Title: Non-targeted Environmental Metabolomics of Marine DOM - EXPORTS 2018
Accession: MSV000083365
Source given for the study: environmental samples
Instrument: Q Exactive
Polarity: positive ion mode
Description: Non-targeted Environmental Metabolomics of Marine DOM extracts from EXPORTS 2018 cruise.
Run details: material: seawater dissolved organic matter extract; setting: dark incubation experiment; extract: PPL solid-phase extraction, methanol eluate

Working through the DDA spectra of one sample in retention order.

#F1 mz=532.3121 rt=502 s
# Big peaks
87.0442 [C4H7O2+], 103.0391 [C4H7O3+], 143.1068 [C8H15O2+], 161.0965 [C11H13O+], 227.1435 [C16H19O+], 245.1544 [C16H21O2+], 289.1798 [C18H25O3+], 365.2329 [C21H33O5+], 451.2694 [C25H39O7+ (loss of CH7NO3)], 497.2752 [C26H41O9+ (loss of H2O + NH3)]
Ion C26H46NO10+, likely [M+NH4]+ of C26H42O10; structure open. (p = 0.94)

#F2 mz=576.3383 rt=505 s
# Big peaks
87.0442 [C4H7O2+], 103.0391 [C4H7O3+], 161.0963 [C11H13O+], 227.1434 [C16H19O+], 245.1539 [C16H21O2+], 289.1802 [C18H25O3+], 333.2065, 495.2955 [C27H43O8+ (loss of CH7NO3)], 541.3019 [C28H45O10+ (loss of H2O + NH3)]
# Mid-size peaks
143.1068 [C8H15O2+]
Ion C28H50NO11+, likely [M+NH4]+ of C28H46O11; structure open. Likely class: Benzene and substituted derivatives. (p = 0.98)

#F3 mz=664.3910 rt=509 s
# Big peaks
103.0391 [C4H7O3+], 161.0961 [C11H13O+], 227.1442 [C16H19O+], 245.1545 [C16H21O2+], 289.1805 [C18H25O3+], 333.2067 [C20H29O4+], 664.3865 [precursor]
# Mid-size peaks
87.0447 [C4H7O2+], 89.0601 [C4H9O2+], 377.2350
Ion C32H58NO13+, likely [M+NH4]+ of C32H54O13; structure open. (p = 0.92)

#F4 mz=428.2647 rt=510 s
# Big peaks
83.0494 [C5H7O+], 95.0492 [C6H7O+], 109.0649 [C7H9O+], 165.0912 [C10H13O2+], 197.1173 [C11H17O3+]
# Mid-size peaks
95.0856 [C7H11+], 137.0963 [C9H13O+], 139.1118 [C9H15O+], 157.0862 [C8H13O3+], 214.1439 [C11H20NO3+]
Composition C22H38NO7+; not identified further. (p = 1.00)

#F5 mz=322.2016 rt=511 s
# Big peaks
287.1645 [C18H23O3+ (loss of H2O + NH3)], 305.1748 [C18H25O4+ (loss of NH3)]
# Mid-size peaks
83.0494 [C5H7O+], 119.0856 [C9H11+], 187.1118 [C13H15O+], 227.1433 [C16H19O+ (loss of C2H9NO3)], 241.1589 [C17H21O+ (loss of CH7NO3)], 269.1535 [C18H21O2+ (loss of 2 H2O + NH3)], 322.2030 [precursor]
# Small peaks
189.1274 [C13H17O+]
Ion C18H28NO4+, likely [M+NH4]+ of C18H24O4; structure open. (p = 0.99).
Possible structures for C18H24O4 [M+NH4]+ (probability): 14% CC1=CC(=O)C(C)(CCC(=O)O)C2C3CC4CC12CC4(C)O3; 13% CC(C=CC1(O)C(C)=C(C2CC2)C(=O)CC1(C)C)=CC(=O)O; 6% C=CCC1=C(C)C(O)(C=CC(C)=CC(=O)O)C(C)(C)CC1=O; 6% CC12CCC34CC3(CC(=O)O)C(=O)CCC4C1(C)CCC2=O; 61% none of these

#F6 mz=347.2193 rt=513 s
# Big peaks
347.2201 [precursor]
# Mid-size peaks
97.0650 [C6H9O+], 99.0442 [C5H7O2+], 113.0597 [C6H9O2+], 241.1805 [C14H25O3+], 283.1692, 329.1748
# Small peaks
114.0632, 123.0807, 297.1484
Composition C19H32NaO4+; not identified further. Another ion of the same compound would help confirm this. (p = 0.97)

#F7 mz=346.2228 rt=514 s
# Big peaks
97.0649 [C6H9O+], 99.0441 [C5H7O2+], 101.0599 [C5H9O2+], 111.0806 [C7H11O+], 113.0598 [C6H9O2+]
# Mid-size peaks
79.0545 [C6H7+], 95.0493 [C6H7O+], 95.0856 [C7H11+], 115.0754 [C6H11O2+], 123.0806
Composition C17H32NO6+; not identified further. (p = 0.97)

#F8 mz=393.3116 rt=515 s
# Big peaks
266.2482 [C17H32NO+], 375.3009 [C23H39N2O2+ (loss of H2O)], 393.3113 [precursor]
# Mid-size peaks
81.0700 [C6H9+], 95.0856 [C7H11+], 109.1015 [C8H13+], 231.2109 [C17H27+], 357.2885
# Small peaks
107.0857 [C8H11+], 249.2209 [C17H29O+]
Composition C23H41N2O3+; not identified further. (p = 0.97)

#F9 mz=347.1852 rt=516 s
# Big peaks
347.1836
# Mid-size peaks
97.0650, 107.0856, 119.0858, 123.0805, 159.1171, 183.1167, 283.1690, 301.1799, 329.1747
Not annotated.

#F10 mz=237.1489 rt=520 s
# Big peaks
179.1068, 191.1431 [C13H19O+ (loss of CH2O2)], 207.1382 [C13H19O2+ (loss of CH2O)], 219.1381 [C14H19O2+ (loss of H2O)], 237.1484 [precursor]
# Mid-size peaks
109.0649 [C7H9O+], 137.0962, 159.1170 [C12H15+ (loss of C2H6O3)], 163.0757 [C10H11O2+ (loss of C4H10O)], 193.1592
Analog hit: Terrecyclic Acid | C=C1C(=O)CC2C3CCC(C(=O)O)C12CC3(C)C | [M+H]+ | delta -12.0000 | -C. (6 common, 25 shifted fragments) So [M+H]+ of C14H20O3. Treat the relationship as a lead only.

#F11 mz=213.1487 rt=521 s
# Big peaks
83.0857 [C6H11+], 113.0598 [C6H9O2+], 135.1169 [C10H15+ (loss of C2H6O3)], 195.1381 [C12H19O2+ (loss of H2O)], 213.1479 [precursor]
# Mid-size peaks
95.0856 [C7H11+], 107.0856 [C8H11+], 109.1014 [C8H13+], 111.0806 [C7H11O+], 177.1275 [C12H17O+ (loss of 2 H2O)]
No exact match. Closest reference: 10-Hydroxydecanoic acid, O=C(O)CCCCCCCCCO ([M+H-H2O]+ 171.1380), shifted by +42.0106 (+C2H2O). (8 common, 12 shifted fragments) Ion formula C12H21O3+. The link is tentative.

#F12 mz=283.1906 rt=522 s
# Big peaks
109.1013 [C8H13+], 111.0807 [C7H11O+], 137.0962 [C9H13O+], 155.1070 [C9H15O2+], 209.0791, 219.1744 [C15H23O+ (loss of CH2O2 + H2O)], 229.1589 [C16H21O+ (loss of 3 H2O)], 237.1855 [C15H25O2+ (loss of CH2O2)], 247.1695 [C16H23O2+ (loss of 2 H2O)], 265.1806 [C16H25O3+ (loss of H2O)]
Composition C16H27O4+; not identified further. (p = 1.00)

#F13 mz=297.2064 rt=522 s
# Big peaks
95.0855 [C7H11+], 119.0857 [C9H11+], 121.1012 [C9H13+], 135.1168 [C10H15+], 145.1013 [C11H13+], 161.1326 [C12H17+], 173.1324, 175.1483 [C13H19+], 215.1798 [C16H23+ (loss of CH6O4)], 279.1956 [C17H27O3+ (loss of H2O)]
Composition C17H29O4+; not identified further. (p = 0.97)

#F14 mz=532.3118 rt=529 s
# Big peaks
117.0547 [C5H9O3+], 147.0442 [C9H7O2+], 231.1379 [C15H19O2+], 275.1644 [C17H23O3+], 497.2752 [C26H41O9+ (loss of H2O + NH3)]
# Mid-size peaks
99.0440 [C5H7O2+], 109.0648 [C7H9O+], 161.0811 [C7H13O4+], 319.1905, 363.2162
Ion C26H46NO10+, likely [M+NH4]+ of C26H42O10; structure open. (p = 0.92)

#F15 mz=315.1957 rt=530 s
# Big peaks
297.1855 [C20H25O2+ (loss of H2O)], 315.1954 [precursor]
# Mid-size peaks
95.0857 [C7H11+], 97.0651 [C6H9O+], 107.0856 [C8H11+], 121.1013 [C9H13+], 123.0803, 209.1326 [C16H17+], 269.1541 [C18H21O2+ (loss of C2H6O)], 297.1485
Composition C20H27O3+; not identified further. (p = 1.00)

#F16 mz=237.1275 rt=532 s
# Big peaks
131.0493 [C9H7O+], 131.0856 [C10H11+], 137.0963 [C9H13O+], 159.0808 [C11H11O+ (loss of C6H6)], 159.1172, 177.1276, 179.1068, 209.1326 [C16H17+ (loss of CO)], 219.1171 [C17H15+ (loss of H2O)], 237.1281 [precursor]
Composition C17H17O+; not identified further. (p = 1.00)

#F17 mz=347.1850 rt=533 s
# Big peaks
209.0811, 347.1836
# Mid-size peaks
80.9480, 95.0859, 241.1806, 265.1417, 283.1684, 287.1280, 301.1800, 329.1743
No annotation.

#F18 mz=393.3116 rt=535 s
# Big peaks
266.2480 [C17H32NO+], 375.3008 [C23H39N2O2+ (loss of H2O)], 393.3113 [precursor]
# Mid-size peaks
81.0701 [C6H9+], 95.0859 [C7H11+], 231.2110 [C17H27+], 249.2218 [C17H29O+], 357.2894 [C23H37N2O+ (loss of 2 H2O)]
# Small peaks
97.0649 [C6H9O+], 109.1015 [C8H13+]
Composition C23H41N2O3+; not identified further. (p = 0.97)

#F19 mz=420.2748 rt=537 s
# Big peaks
95.0857 [C7H11+], 97.0649 [C6H9O+], 99.0443 [C5H7O2+], 109.0649 [C7H9O+], 111.0804 [C7H11O+], 123.0806, 242.1753 [C13H24NO3+], 384.2547 [C24H34NO3+ (loss of 2 H2O)], 402.2649 [C24H36NO4+ (loss of H2O)], 420.2796 [precursor]
Composition C24H38NO5+; not identified further. (p = 0.99)

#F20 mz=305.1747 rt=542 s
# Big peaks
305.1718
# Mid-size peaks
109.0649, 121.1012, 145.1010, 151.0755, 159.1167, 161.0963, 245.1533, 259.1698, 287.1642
No annotation.

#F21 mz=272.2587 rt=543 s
# Big peaks
254.2482 [C16H32NO+ (loss of H2O)], 272.2596 [precursor]
# Mid-size peaks
86.0602 [C4H8NO+], 100.0759 [C5H10NO+], 195.1382, 227.1758
# Small peaks
100.1121, 139.0756, 167.1068, 255.1594
Ion C16H34NO2+, likely [M+H]+ of C16H33NO2; structure open. (p = 0.89)

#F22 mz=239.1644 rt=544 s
# Big peaks
85.0650 [C5H9O+], 109.0650 [C7H9O+], 123.0805, 137.0962 [C9H13O+], 179.1068 [C11H15O2+ (loss of C3H8O)], 193.1225 [C12H17O2+ (loss of C2H6O)], 221.1538 [C14H21O2+ (loss of H2O)], 239.1645 [precursor]
# Mid-size peaks
151.0756 [C9H11O2+ (loss of C5H12O)], 165.0910 [C10H13O2+ (loss of C4H10O)]
Composition C14H23O3+; not identified further. (p = 1.00)

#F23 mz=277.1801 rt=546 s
# Big peaks
107.0858 [C8H11+], 189.0903 [C12H13O2+ (loss of C5H12O)], 203.1065 [C13H15O2+ (loss of C4H10O)], 217.1223 [C14H17O2+ (loss of C3H8O)], 231.1376 [C15H19O2+ (loss of C2H6O)], 235.1696 [C15H23O2+ (loss of C2H2O)], 259.1340, 259.1691 [C17H23O2+ (loss of H2O)], 277.1792 [precursor]
# Mid-size peaks
123.0808
Composition C17H25O3+; not identified further. (p = 0.99)

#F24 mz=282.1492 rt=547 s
# Big peaks
167.0857 [C13H11+], 195.0806 [C14H11O+ (loss of C4H9NO)], 212.1071 [C14H14NO+ (loss of C4H6O)]
# Mid-size peaks
194.0968 [C14H12N+ (loss of C4H8O2)], 226.1451, 282.1503 [precursor]
# Small peaks
95.0858, 121.1009, 165.0702, 247.1692
Ion C18H20NO2+, likely [M+H]+ of C18H19NO2; structure open. (p = 0.95).
Possible structures for C18H19NO2 [M+H]+ (probability): 7% CCCC(=O)NC(C(=O)c1ccccc1)c1ccccc1 (in silico); 5% 2-methyl-N-(2-oxo-1,2-diphenylethyl)propanamide, CC(C)C(=O)NC(C(=O)c1ccccc1)c1ccccc1; 88% none of these

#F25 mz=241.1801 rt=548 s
# Big peaks
81.0701 [C6H9+], 95.0856 [C7H11+], 97.0649 [C6H9O+], 121.1013 [C9H13+], 131.0857 [C10H11+], 145.1013 [C11H13+ (loss of C3H12O3)], 147.1169 [C11H15+ (loss of C3H10O3)], 187.1483 [C14H19+ (loss of 3 H2O)], 223.1696 [C14H23O2+ (loss of H2O)]
# Mid-size peaks
107.0857 [C8H11+]
Composition C14H25O3+; not identified further. (p = 0.98)

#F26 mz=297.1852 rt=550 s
# Big peaks
119.0856 [C9H11+], 297.1852 [precursor]
# Mid-size peaks
121.1013 [C9H13+], 123.0806, 133.1013 [C10H13+], 145.1013 [C11H13+], 159.1173 [C12H15+], 209.1332 [C16H17+ (loss of C4H8O2)], 247.1695 [C16H23O2+ (loss of C4H2)], 251.1807 [C19H23+ (loss of CH2O2)]
Composition C20H25O2+; not identified further. (p = 1.00)

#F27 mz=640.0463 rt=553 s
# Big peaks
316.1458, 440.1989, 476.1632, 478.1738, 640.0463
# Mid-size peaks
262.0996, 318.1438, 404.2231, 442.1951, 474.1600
Not annotated.

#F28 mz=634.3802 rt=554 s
# Big peaks
117.0547 [C5H9O3+], 289.1801 [C18H25O3+]
# Mid-size peaks
161.0810 [C7H13O4+], 161.0962 [C11H13O+], 227.1435 [C16H19O+], 245.1539 [C16H21O2+], 333.2066 [C20H29O4+], 377.2325, 599.3419 [C31H51O11+ (loss of H2O + NH3)], 634.3840 [precursor]
Ion C31H56NO12+, likely [M+NH4]+ of C31H52O12; structure open. (p = 0.93)

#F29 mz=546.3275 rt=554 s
# Big peaks
117.0547 [C5H9O3+], 289.1801 [C18H25O3+]
# Mid-size peaks
97.1013 [C7H13+], 143.1070 [C8H15O2+], 161.0811 [C7H13O4+], 161.0963 [C11H13O+], 227.1434 [C16H19O+], 245.1539 [C16H21O2+], 511.2913 [C27H43O9+ (loss of H2O + NH3)], 546.3314 [precursor]
Ion C27H48NO10+, likely [M+NH4]+ of C27H44O10; structure open. (p = 0.94)

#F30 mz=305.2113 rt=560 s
# Big peaks
93.0700 [C7H9+], 143.0859 [C11H11+], 157.1017 [C12H13+], 159.1171 [C12H15+], 171.1171 [C13H15+], 185.1332 [C14H17+], 245.1539 [C16H21O2+ (loss of C3H8O)], 287.1642, 287.2007 [C19H27O2+ (loss of H2O)], 305.2095 [precursor]
Composition C19H29O3+; not identified further. (p = 1.00)

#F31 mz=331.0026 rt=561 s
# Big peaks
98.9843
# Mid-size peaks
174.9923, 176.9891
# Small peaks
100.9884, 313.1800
Unassigned.

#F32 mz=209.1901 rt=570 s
# Big peaks
84.9600, 95.0857 [C7H11+], 107.0856 [C8H11+], 109.1013 [C8H13+], 121.1013 [C9H13+ (loss of C5H12O)], 125.0959 [C8H13O+ (loss of C6H12)], 135.1167 [C10H15+ (loss of C4H10O)], 149.0961, 153.1276 [C10H17O+ (loss of C4H8)], 209.1899 [precursor]
Composition C14H25O+; not identified further. (p = 0.99)

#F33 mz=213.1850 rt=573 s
# Big peaks
81.0701 [C6H9+], 95.0856 [C7H11+], 121.1012, 213.1851 [precursor]
# Mid-size peaks
83.0857 [C6H11+], 93.0700 [C7H9+], 107.0856 [C8H11+], 109.1013 [C8H13+], 135.1169 [C10H15+ (loss of C3H10O2)], 177.1639 [C13H21+ (loss of 2 H2O)]
Ion C13H25O2+, likely [M+H]+ of C13H24O2; structure open. (p = 0.89)

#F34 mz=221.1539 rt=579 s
# Big peaks
161.1327 [C12H17+ (loss of C2H4O2)], 221.1539 [precursor]
# Mid-size peaks
119.0858 [C9H11+], 121.1013 [C9H13+], 123.0805, 133.1014 [C10H13+ (loss of C4H8O2)], 151.0756 [C9H11O2+ (loss of C5H10)], 161.0967 [C11H13O+ (loss of C3H8O)], 175.1116 [C12H15O+ (loss of C2H6O)], 189.0913
Composition C14H21O2+; not identified further. (p = 1.00)

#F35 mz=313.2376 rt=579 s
# Big peaks
83.0857 [C6H11+], 95.0856 [C7H11+], 109.1013 [C8H13+], 123.1169 [C9H15+], 135.1169 [C10H15+], 149.1327 [C11H17+], 231.2111 [C17H27+ (loss of CH6O4)], 296.3315
# Mid-size peaks
107.0857 [C8H11+], 143.1067
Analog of Nephrosteranic acid (CCCCCCCCCCCC1OC(=O)C(C)C1C(=O)O); mass difference +14.0157, +CH2. 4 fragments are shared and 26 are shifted. That gives C18H32O4 ([M+H]+). The link is tentative.

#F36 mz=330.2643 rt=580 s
# Big peaks
81.0701 [C6H9+], 83.0857 [C6H11+], 95.0857 [C7H11+], 109.1013 [C8H13+], 123.1169 [C9H15+], 135.1169 [C10H15+], 151.1482 [C11H19+], 231.2112 [C17H27+ (loss of CH9NO4)], 295.1702, 295.2262 [C18H31O3+ (loss of H2O + NH3)]
Ion C18H36NO4+, likely [M+NH4]+ of C18H32O4; structure open. (p = 0.97)

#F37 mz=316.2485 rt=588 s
# Big peaks
81.0701 [C6H9+], 83.0857 [C6H11+], 95.0856 [C7H11+], 121.1013 [C9H13+], 123.1169 [C9H15+], 203.1797 [C15H23+]
# Mid-size peaks
101.0598 [C5H9O2+], 107.0856 [C8H11+], 109.1013 [C8H13+], 275.1041
Composition C17H34NO4+; not identified further. (p = 1.00)

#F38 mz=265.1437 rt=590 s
# Big peaks
107.0492 [C7H7O+], 177.0549 [C10H9O3+ (loss of C5H12O)], 205.1224 [C13H17O2+ (loss of C2H4O2)], 233.1178 [C14H17O3+ (loss of CH4O)], 265.1434 [precursor]
# Mid-size peaks
109.1012 [C8H13+], 149.0237 [C8H5O3+], 159.1170 [C12H15+], 187.1116 [C13H15O+ (loss of C2H6O3)], 247.1319
Composition C15H21O4+; not identified further. (p = 1.00)
